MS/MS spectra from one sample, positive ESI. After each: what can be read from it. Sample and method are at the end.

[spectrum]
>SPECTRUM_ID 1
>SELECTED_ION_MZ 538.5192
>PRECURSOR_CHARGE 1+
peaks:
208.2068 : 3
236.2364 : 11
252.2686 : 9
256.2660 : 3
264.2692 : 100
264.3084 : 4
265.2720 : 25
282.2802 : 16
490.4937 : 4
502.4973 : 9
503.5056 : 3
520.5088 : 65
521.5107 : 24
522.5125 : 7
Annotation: ceramide; Cer 18:1;O2/16:0; C34H67NO3; [M+H]+. Retention time: 9.1 min.
Peak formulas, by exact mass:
  236.2364 C16H30N+
  252.2686 C17H34N+
  264.2692 C18H34N+
  282.2802 C18H36NO+
  502.4973 C34H64NO+ loss of 2 H2O
  520.5088 C34H66NO2+ loss of H2O

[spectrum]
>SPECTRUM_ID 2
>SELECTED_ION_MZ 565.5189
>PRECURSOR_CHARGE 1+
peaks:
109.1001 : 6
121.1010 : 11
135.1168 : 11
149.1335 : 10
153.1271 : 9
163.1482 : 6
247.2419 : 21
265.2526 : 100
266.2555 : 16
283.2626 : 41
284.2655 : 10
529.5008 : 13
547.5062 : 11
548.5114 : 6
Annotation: Composition C36H69O4+; not identified further. Class: Fatty Acyls. Retention time: 8.9 min.
Peak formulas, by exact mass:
  109.1001 C8H13+
  121.1010 C9H13+
  135.1168 C10H15+
  153.1271 C10H17O+
  163.1482 C12H19+
  247.2419 C18H31+
  265.2526 C18H33O+
  283.2626 C18H35O2+
  529.5008 C36H65O2+ loss of 2 H2O
  547.5062 C36H67O3+ loss of H2O

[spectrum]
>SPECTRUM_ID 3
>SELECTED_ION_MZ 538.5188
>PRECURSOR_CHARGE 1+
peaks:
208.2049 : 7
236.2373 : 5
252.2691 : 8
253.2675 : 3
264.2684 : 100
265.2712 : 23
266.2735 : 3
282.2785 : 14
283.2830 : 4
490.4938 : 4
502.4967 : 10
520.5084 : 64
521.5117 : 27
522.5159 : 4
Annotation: Cer 18:1;O2/16:0, C34H67NO3, [M+H]+; ceramide by its class-specific fragments. Double-bond positions are not determined. Retention time: 9.2 min.
Peak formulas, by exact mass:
  208.2049 C14H26N+
  236.2373 C16H30N+
  252.2691 C17H34N+
  264.2684 C18H34N+
  282.2785 C18H36NO+
  502.4967 C34H64NO+ loss of 2 H2O
  520.5084 C34H66NO2+ loss of H2O

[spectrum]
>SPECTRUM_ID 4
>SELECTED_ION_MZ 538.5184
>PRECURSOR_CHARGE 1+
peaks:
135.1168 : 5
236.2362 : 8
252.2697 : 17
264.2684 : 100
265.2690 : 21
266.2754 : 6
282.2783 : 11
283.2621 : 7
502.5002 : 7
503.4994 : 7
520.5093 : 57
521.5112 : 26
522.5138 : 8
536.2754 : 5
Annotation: Fragments are those of a ceramide. Mass fits Cer 18:1;O2/16:0, C34H67NO3, as [M+H]+. Double-bond positions are not determined. Retention time: 9.0 min.
Peak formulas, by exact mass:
  135.1168 C10H15+
  236.2362 C16H30N+
  252.2697 C17H34N+
  264.2684 C18H34N+
  282.2783 C18H36NO+
  283.2621 C18H35O2+
  502.5002 C34H64NO+ loss of 2 H2O
  520.5093 C34H66NO2+ loss of H2O

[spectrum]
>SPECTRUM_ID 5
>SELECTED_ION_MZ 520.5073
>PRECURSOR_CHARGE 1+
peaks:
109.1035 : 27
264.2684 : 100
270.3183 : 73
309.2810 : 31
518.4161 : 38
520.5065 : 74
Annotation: Precursor ion composition C34H66NO2+; no structure assigned. Retention time: 8.9 min.
Peak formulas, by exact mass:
  264.2684 C18H34N+
  520.5065 C34H66NO2+ precursor

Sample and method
Sample origin: Cyanobacteria
Instrument: maXis
Dataset: Cyanobacteria Plate 32 33 34
Repository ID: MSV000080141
